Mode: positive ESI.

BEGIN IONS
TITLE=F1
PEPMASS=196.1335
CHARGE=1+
80.0501 2 C5H6N+ loss of C6H12O2
82.0658 3 C5H8N+ loss of C6H10O2
94.0657 7 C6H8N+ loss of C5H10O2
108.0449 34 C6H6NO+ loss of C5H12O
110.0605 15 C6H8NO+ loss of C5H10O
113.9641 3
122.0603 7 C7H8NO+ loss of C4H10O
126.0552 54 C6H8NO2+ loss of C5H10
138.1279 10 C9H16N+ loss of C2H2O2
140.0708 3 C7H10NO2+ loss of C4H8
148.1121 4 C10H14N+ loss of CH4O2
150.1279 10 C10H16N+ loss of CH2O2
178.1228 3 C11H16NO+ loss of H2O
196.1334 100 C11H18NO2+ precursor
END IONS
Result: Composition C11H18NO2+; not identified further. tR 5.9 min.

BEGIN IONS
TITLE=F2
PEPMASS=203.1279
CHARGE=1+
79.0549 7 C6H7+ loss of C4H12O4
81.0706 6 C6H9+ loss of C4H10O4
83.0862 20 C6H11+ loss of C4H8O4
93.0705 7 C7H9+ loss of C3H10O4
97.1017 76 C7H13+ loss of C3H6O4
107.0860 29 C8H11+ loss of C2H8O4
125.0964 100 C8H13O+ loss of C2H6O3
135.0806 20 C9H11O+ loss of CH8O3
139.0517 4
153.0911 15 C9H13O2+ loss of CH6O2
157.1224 7 C9H17O2+ loss of CH2O2
171.1017 4 C9H15O3+ loss of CH4O
189.1122 4 C9H17O4+ loss of CH2
203.1279 31 C10H19O4+ precursor
END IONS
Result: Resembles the [M+H]+ spectrum of Azelaic acid (O=C(O)CCCCCCCC(=O)O, m/z 189.1121); the precursor differs by +CH2. 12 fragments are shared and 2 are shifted. So [M+H]+ of C10H18O4. Probably one more CH2 (methylated form or homolog); the site is not known. The scaffold is a hypothesis. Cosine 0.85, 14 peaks. tR 5.9 min.

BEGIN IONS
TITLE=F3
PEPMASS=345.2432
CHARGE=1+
121.1014 13 C9H13+
145.1012 12 C11H13+
147.1169 16 C11H15+ loss of C11H18O3
159.1169 30 C12H15+ loss of C10H18O3
161.1325 18 C12H17+ loss of C10H16O3
173.1325 16 C13H17+ loss of C9H16O3
185.1326 12 C14H17+ loss of C8H16O3
253.1951 78 C19H25+ loss of C3H8O3
271.2056 20 C19H27O+ loss of C3H6O2
281.2263 24 C21H29+ loss of CH2O2 + H2O
299.2369 15 C21H31O+ loss of CH2O2
309.2214 22 C22H29O+ loss of 2 H2O
327.2319 100 C22H31O2+ loss of H2O
345.2432 20 C22H33O3+ precursor
END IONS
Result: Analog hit: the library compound | CC1(C(=O)O)CCCC2(C)C1CCC13CC(CCC21)C1(CO)OC31 | [M+H-H2O]+ | delta +28.0313 | +C2H4. 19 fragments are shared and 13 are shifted. That gives C22H33O3+. The link is tentative. tR 5.9 min.

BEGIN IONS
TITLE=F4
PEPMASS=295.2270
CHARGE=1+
81.0706 41 C6H9+
93.0705 37 C7H9+
95.0861 35 C7H11+
97.1018 32 C7H13+ loss of C11H18O3
99.0810 47 C6H11O+ loss of C12H20O2
107.0861 34 C8H11+ loss of C10H20O3
109.1017 27 C8H13+ loss of C10H18O3
121.1015 25 C9H13+ loss of C9H18O3
125.0964 34 C8H13O+ loss of C10H18O2
133.1014 23 C10H13+ loss of C8H18O3
135.1171 25 C10H15+ loss of C8H16O3
151.1120 53 C10H15O+ loss of C8H16O2
161.1327 24 C12H17+ loss of C6H14O3
277.2162 100 C18H29O2+ loss of H2O
END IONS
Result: Composition C18H31O3+; not identified further. tR 5.9 min.

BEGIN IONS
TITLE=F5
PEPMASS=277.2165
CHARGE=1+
79.0549 30 C6H7+ loss of C12H22O2
81.0706 34 C6H9+ loss of C12H20O2
93.0705 61 C7H9+ loss of C11H20O2
95.0861 25 C7H11+ loss of C11H18O2
105.0704 17 C8H9+ loss of C10H20O2
107.0861 37 C8H11+ loss of C10H18O2
109.1018 17 C8H13+ loss of C10H16O2
119.0859 17 C9H11+ loss of C9H18O2
121.1015 32 C9H13+ loss of C9H16O2
133.1016 18 C10H13+ loss of C8H16O2
135.1172 35 C10H15+ loss of C8H14O2
147.1170 18 C11H15+ loss of C7H14O2
149.1327 25 C11H17+ loss of C7H12O2
277.2163 100 C18H29O2+ precursor
END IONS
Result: Composition C18H29O2+; not identified further. tR 5.9 min.

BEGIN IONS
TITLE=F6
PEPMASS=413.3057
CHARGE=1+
81.0706 17 C6H9+
95.0861 78 C7H11+
141.0912 44 C8H13O2+
145.1013 17 C11H13+
147.1170 16 C11H15+
159.1170 23 C12H15+
211.1483 32 C16H19+
253.1952 48 C19H25+ loss of C8H16O3
255.2107 19 C19H27+ loss of C8H14O3
270.1981 16 C19H26O+•
271.2059 26 C19H27O+ loss of C8H14O2
377.2848 16 C27H37O+ loss of 2 H2O
395.2946 100 C27H39O2+ loss of H2O
413.3052 47 C27H41O3+ precursor
END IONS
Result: Composition C27H41O3+; not identified further. Likely class: Steroids and steroid derivatives. tR 6.0 min.

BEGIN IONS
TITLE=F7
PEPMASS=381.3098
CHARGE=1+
81.0706 13 C6H9+
89.1079 93 C4H13N2+
95.0861 16 C7H11+
98.0606 15 C5H8NO+
115.0871 8 C5H11N2O+
229.1953 21
247.2057 10 C17H27O+ loss of C5H14N2O2
257.1900 13
292.2272 15 C18H30NO2+ loss of C4H11NO
328.2635 15 C22H34NO+ loss of 2 H2O + NH3
346.2743 44 C22H36NO2+ loss of H2O + NH3
363.3008 100 C22H39N2O2+ loss of H2O
364.2845 10 C22H38NO3+ loss of NH3
381.3116 49 C22H41N2O3+ precursor
END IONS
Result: Composition C22H41N2O3+; not identified further. tR 6.1 min.
Structure candidates for C22H40N2O3 [M+H]+, most likely first: 17% CCCCCC(O)C=CC1CCC(=O)C1CCCCC(=O)NCCCCN (in silico) | 83% something else

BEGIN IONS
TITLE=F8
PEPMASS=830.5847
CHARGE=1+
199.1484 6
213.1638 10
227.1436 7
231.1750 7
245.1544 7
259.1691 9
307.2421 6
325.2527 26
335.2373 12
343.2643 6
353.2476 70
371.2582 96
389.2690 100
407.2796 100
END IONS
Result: No annotation. tR 6.1 min.

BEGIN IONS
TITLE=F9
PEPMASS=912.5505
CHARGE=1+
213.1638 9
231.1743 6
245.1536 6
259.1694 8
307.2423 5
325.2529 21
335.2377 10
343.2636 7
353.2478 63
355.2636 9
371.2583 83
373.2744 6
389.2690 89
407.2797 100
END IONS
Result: Not annotated. tR 6.1 min.

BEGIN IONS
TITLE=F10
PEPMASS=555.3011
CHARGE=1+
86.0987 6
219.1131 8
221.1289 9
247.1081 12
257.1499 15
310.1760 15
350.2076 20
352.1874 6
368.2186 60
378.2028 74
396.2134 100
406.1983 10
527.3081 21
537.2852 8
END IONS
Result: No annotation. tR 6.1 min.

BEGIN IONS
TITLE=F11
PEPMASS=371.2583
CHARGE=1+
95.0846 10
107.0845 9
145.1014 11 C11H13+
147.1171 8 C11H15+
157.1012 7 C12H13+
159.1170 14 C12H15+
197.1327 7 C15H17+ loss of C9H18O3
199.1483 7 C15H19+ loss of C9H16O3
211.1486 8 C16H19+ loss of C8H16O3
253.1952 13 C19H25+ loss of C5H10O3
255.2108 19 C19H27+ loss of C5H8O3
335.2372 16 C24H31O+ loss of 2 H2O
353.2476 61 C24H33O2+ loss of H2O
371.2581 100 C24H35O3+ precursor
END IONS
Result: Composition C24H35O3+; not identified further. May be an in-source fragment. tR 6.1 min.

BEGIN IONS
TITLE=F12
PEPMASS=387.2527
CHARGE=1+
107.0860 7 C8H11+
145.1013 12 C11H13+
147.1169 9 C11H15+
159.1169 11 C12H15+
197.1326 12 C15H17+ loss of C9H18O4
209.1327 7 C16H17+ loss of C8H18O4
243.1380 9 C16H19O2+ loss of C8H16O2
305.2266 17 C23H29+ loss of CH6O4
323.2371 50 C23H31O+ loss of CH2O2 + H2O
333.2214 14 C24H29O+ loss of 3 H2O
341.2477 32 C23H33O2+ loss of CH2O2
351.2321 41 C24H31O2+ loss of 2 H2O
369.2426 100 C24H33O3+ loss of H2O
387.2537 42 C24H35O4+ precursor
END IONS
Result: Composition C24H35O4+; not identified further. May be an in-source fragment. tR 6.1 min.

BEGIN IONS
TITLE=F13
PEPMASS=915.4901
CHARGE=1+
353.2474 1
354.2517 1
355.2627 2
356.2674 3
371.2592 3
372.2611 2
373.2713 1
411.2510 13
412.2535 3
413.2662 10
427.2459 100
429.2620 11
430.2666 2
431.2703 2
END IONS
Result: Not annotated. tR 6.2 min.

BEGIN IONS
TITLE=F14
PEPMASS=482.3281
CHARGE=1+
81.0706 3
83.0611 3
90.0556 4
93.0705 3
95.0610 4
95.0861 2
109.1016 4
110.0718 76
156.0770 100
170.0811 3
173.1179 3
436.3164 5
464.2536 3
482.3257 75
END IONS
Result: Not annotated. tR 6.2 min.

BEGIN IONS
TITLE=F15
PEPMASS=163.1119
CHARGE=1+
105.0340 3
107.0495 100 C7H7O+ loss of C4H8
135.0806 57 C9H11O+ loss of C2H4
163.1118 34 C11H15O+ precursor
END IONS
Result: Composition C11H15O+; not identified further. tR 6.2 min.
Structure candidates for C11H16O2 [M+H-H2O]+, most likely first: 18% 1-(4-ethoxyphenyl)propan-1-ol, CCOc1ccc(C(O)CC)cc1 | 82% something else

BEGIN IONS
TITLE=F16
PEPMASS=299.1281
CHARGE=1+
105.0704 26 C8H9+ loss of C10H10O4
107.0497 72 C7H7O+ (piece *Cc1cccc(O)c1)
121.0651 3 C8H9O+ loss of C10H10O3
133.0651 100 C9H9O+ loss of C9H10O3
145.0651 9 C10H9O+ loss of C8H10O3
145.1014 4
149.0599 9 C9H9O2+ loss of C9H10O2
159.0808 5 C11H11O+ loss of C7H8O3
177.1389 7
235.1109 4
245.0962 10 C18H13O+ loss of 3 H2O
253.1960 4
263.1068 22 C18H15O2+ loss of 2 H2O
281.1172 14 C18H17O3+ loss of H2O
END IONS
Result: Putatively Enterolactone (C18H18O4, [M+H]+): O=C1OCC(Cc2cccc(O)c2)C1Cc1cccc(O)c1. Class: Furanoid lignans. tR 6.2 min.

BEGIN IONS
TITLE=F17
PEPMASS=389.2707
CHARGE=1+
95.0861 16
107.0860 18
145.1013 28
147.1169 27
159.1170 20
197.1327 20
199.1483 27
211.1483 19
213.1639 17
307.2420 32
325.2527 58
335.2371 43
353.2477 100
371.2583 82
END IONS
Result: Unknown. tR 6.2 min.

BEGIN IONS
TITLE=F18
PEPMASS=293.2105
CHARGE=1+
79.0549 16 C6H7+
81.0706 33 C6H9+
93.0705 23 C7H9+
95.0498 19 C6H7O+ loss of C12H22O2
95.0861 29 C7H11+ loss of C11H18O3
107.0860 19 C8H11+ loss of C10H18O3
109.1017 16 C8H13+ loss of C10H16O3
119.0859 15 C9H11+ loss of C9H18O3
121.1015 22 C9H13+ loss of C9H16O3
133.1015 19 C10H13+ loss of C8H16O3
151.1120 57 C10H15O+ loss of C8H14O2
163.1119 16 C11H15O+ loss of C7H14O2
275.2008 59 C18H27O2+ loss of H2O
293.2101 100 C18H29O3+ precursor
END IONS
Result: Composition C18H29O3+; not identified further. Likely class: Fatty Acyls. tR 6.3 min.

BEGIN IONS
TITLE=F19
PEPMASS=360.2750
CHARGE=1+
99.0810 32 C6H11O+
109.1017 25 C8H13+
139.1120 31 C9H15O+
142.1229 66 C8H16NO+
155.1068 50 C9H15O2+
160.1335 43 C8H18NO2+
173.1175 100 C9H17O3+ loss of C10H21NO2
187.1331 88 C10H19O3+ loss of C9H19NO2
193.1227 14 C12H17O2+ loss of C7H21NO3
196.1335 38 C11H18NO2+ loss of C8H20O3
225.1486 32
228.1598 30 C12H22NO3+ loss of C7H16O2
246.1701 28 C12H24NO4+ loss of C7H14O
360.2763 90 C19H38NO5+ precursor
END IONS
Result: Ion C19H38NO5+, likely [M+H]+ of C19H37NO5; structure open. tR 6.3 min.

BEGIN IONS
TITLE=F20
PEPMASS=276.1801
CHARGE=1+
109.1016 8 C8H13+ loss of C5H13NO5
111.0444 23 C6H7O2+ loss of C7H19NO3
111.0808 5 C7H11O+ loss of C6H15NO4
135.1170 7 C10H15+ loss of C3H11NO5
145.1013 5 C11H13+ loss of C2H13NO5
147.1170 4 C11H15+ loss of C2H11NO5
153.1275 19 C10H17O+ loss of C3H9NO4
163.1118 30 C11H15O+ loss of C2H11NO4
173.0962 7 C12H13O+ loss of CH13NO4
181.1224 41 C11H17O2+ loss of C2H9NO3
191.1067 50 C12H15O2+ loss of CH11NO3
209.1173 20 C12H17O3+ loss of CH9NO2
227.1278 100 C12H19O4+ loss of CH7NO
241.1435 38 C13H21O4+ loss of H2O + NH3
END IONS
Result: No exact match. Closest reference: 4-Oxododecanedioic acid, O=C(O)CCCCCCCC(=O)CCC(=O)O ([M+NH4]+ 262.1649), shifted by +14.0157 (+CH2). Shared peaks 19, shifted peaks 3. Likely C13H22O5, observed as [M+NH4]+. Most simply one more CH2 (methylated form or homolog), position undetermined. The formula is firmer than the structure. tR 6.3 min.

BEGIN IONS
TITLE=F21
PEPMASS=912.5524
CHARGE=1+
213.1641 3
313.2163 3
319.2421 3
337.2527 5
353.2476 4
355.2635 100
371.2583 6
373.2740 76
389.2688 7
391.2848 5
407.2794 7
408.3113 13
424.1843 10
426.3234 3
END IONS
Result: No annotation. tR 6.3 min.

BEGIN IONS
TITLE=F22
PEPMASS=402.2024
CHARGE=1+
86.0971 18 C5H12N+
116.0710 66 C5H10NO2+
120.0811 7 C8H10N+
146.0602 10 C9H8NO+
188.1435 3
231.1494 38 C14H19N2O+ loss of C7H9NO4
259.1443 100 C15H19N2O2+ loss of C6H9NO3
287.1392 20 C16H19N2O3+ loss of C5H9NO2
402.2025 27 C21H28N3O5+ precursor
END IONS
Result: Ion C21H28N3O5+, likely [M+H]+ of C21H27N3O5; structure open. Likely class: Carboxylic acids and derivatives. tR 6.3 min.

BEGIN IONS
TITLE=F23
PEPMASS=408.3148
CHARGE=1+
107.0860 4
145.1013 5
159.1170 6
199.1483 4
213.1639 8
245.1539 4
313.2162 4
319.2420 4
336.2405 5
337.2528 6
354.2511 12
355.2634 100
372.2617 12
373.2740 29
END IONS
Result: Not annotated. tR 6.3 min.

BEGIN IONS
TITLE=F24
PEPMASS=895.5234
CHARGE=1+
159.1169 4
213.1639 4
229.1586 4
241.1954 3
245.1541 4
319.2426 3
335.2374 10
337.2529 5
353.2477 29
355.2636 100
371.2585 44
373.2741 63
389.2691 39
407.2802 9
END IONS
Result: Unknown. tR 6.3 min.

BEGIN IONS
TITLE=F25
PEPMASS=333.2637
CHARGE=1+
81.0705 54 C6H9+
93.0704 14 C7H9+
95.0861 61 C7H11+
107.0860 13 C8H11+
109.1016 41 C8H13+
121.1015 20 C9H13+
123.1171 23 C9H15+
135.1170 17 C10H15+ loss of C8H22O5
147.1169 12 C11H15+ loss of C7H22O5
161.1326 12 C12H17+ loss of C6H20O5
243.2109 14 C18H27+ loss of H10O5
261.2214 33 C18H29O+ loss of H8O4
279.2319 100 C18H31O2+ loss of 3 H2O
297.2424 11 C18H33O3+ loss of 2 H2O
END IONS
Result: Ion C18H37O5+, likely [M+H]+ of C18H36O5; structure open. Likely class: Fatty Acyls. tR 6.3 min.

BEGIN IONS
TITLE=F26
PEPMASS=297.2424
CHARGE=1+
81.0706 53 C6H9+
93.0705 16 C7H9+
95.0861 57 C7H11+
107.0860 14 C8H11+ loss of C10H22O3
109.1016 36 C8H13+ loss of C10H20O3
121.1015 21 C9H13+ loss of C9H20O3
123.1171 19 C9H15+ loss of C9H18O3
135.1170 19 C10H15+ loss of C8H18O3
147.1169 12 C11H15+ loss of C7H18O3
161.1327 11 C12H17+ loss of C6H16O3
243.2110 12 C18H27+ loss of 3 H2O
261.2214 32 C18H29O+ loss of 2 H2O
279.2320 100 C18H31O2+ loss of H2O
297.2428 15 C18H33O3+ precursor
END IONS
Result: Composition C18H33O3+; not identified further. tR 6.3 min.

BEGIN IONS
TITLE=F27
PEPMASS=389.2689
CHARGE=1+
95.0848 10 C7H11+
145.1014 10 C11H13+
147.1169 9 C11H15+
157.1014 12 C12H13+
159.1169 12 C12H15+
175.1119 9 C12H15O+
211.1483 11 C16H19+ loss of C8H18O4
227.1433 12 C16H19O+ loss of C8H18O3
229.1589 13 C16H21O+ loss of C8H16O3
317.2265 13 C24H29+ loss of H8O4
335.2371 41 C24H31O+ loss of 3 H2O
353.2477 100 C24H33O2+ loss of 2 H2O
371.2582 78 C24H35O3+ loss of H2O
389.2696 35 C24H37O4+ precursor
END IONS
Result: Composition C24H37O4+; not identified further. Likely class: Steroids and steroid derivatives. tR 6.3 min.

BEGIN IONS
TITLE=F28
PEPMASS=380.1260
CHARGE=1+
206.0839 4
207.0912 1
235.0867 2
263.0818 100 C16H11N2O2+ loss of C4H7NO3
281.0922 50 C16H13N2O3+ loss of C4H5NO2
309.0872 76 C17H13N2O4+ loss of C3H5NO
334.1190 3
362.1137 4
380.1247 47 C20H18N3O5+ precursor
END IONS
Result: Ion C20H18N3O5+, likely [M+H]+ of C20H17N3O5; structure open. tR 6.4 min.
Structure candidates for C20H17N3O5 [M+H]+, most likely first: 20% CC(NC(=O)c1cc2c([nH]c3ccccc32)c(-c2ccc(CO)o2)n1)C(=O)O (in silico) | 80% something else

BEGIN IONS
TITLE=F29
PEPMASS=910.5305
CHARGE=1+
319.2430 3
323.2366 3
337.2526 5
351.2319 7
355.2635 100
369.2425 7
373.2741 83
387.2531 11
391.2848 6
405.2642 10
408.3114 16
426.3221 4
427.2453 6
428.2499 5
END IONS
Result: Unassigned. tR 6.4 min.

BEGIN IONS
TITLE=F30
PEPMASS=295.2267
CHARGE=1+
81.0705 35 C6H9+
83.0862 20 C6H11+
93.0704 33 C7H9+
95.0861 29 C7H11+
97.1017 33 C7H13+ loss of C11H18O3
99.0809 30 C6H11O+ loss of C12H20O2
107.0860 30 C8H11+ loss of C10H20O3
109.1016 25 C8H13+ loss of C10H18O3
121.1015 22 C9H13+ loss of C9H18O3
125.0964 29 C8H13O+ loss of C10H18O2
135.1170 21 C10H15+ loss of C8H16O3
151.1119 38 C10H15O+ loss of C8H16O2
277.2162 100 C18H29O2+ loss of H2O
295.2275 43 C18H31O3+ precursor
END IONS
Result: Composition C18H31O3+; not identified further. tR 6.4 min.

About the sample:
Organism or sample type: Mus musculus
Acquired on: Q Exactive
Study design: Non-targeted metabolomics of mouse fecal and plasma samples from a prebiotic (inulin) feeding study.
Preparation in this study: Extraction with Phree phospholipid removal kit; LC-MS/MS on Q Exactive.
Run details: material: feces; extract: Phree phospholipid removal kit; treatment: inulin prebiotic
Title: Plasma and Fecal Samples
Keywords: metabolomics, plasma
MassIVE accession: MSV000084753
